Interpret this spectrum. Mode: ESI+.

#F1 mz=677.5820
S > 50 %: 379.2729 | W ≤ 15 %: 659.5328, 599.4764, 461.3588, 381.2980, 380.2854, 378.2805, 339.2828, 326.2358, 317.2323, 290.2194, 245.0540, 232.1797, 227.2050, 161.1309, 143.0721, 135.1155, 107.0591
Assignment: The ion is C41H77N2O5+. Another ion of the same compound would help confirm this. (p = 0.95). RT = 5.4 min Energy setting: 20.

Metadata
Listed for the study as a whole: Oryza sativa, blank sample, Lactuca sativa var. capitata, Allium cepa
MS platform: Waters Xevo G2 Q-Tof
Sample: organism: Oryza sativa; tissue: caryopsis; cultivar: Koshihikari
Project: Food lipidomics for 155 agricultural plant products
Repository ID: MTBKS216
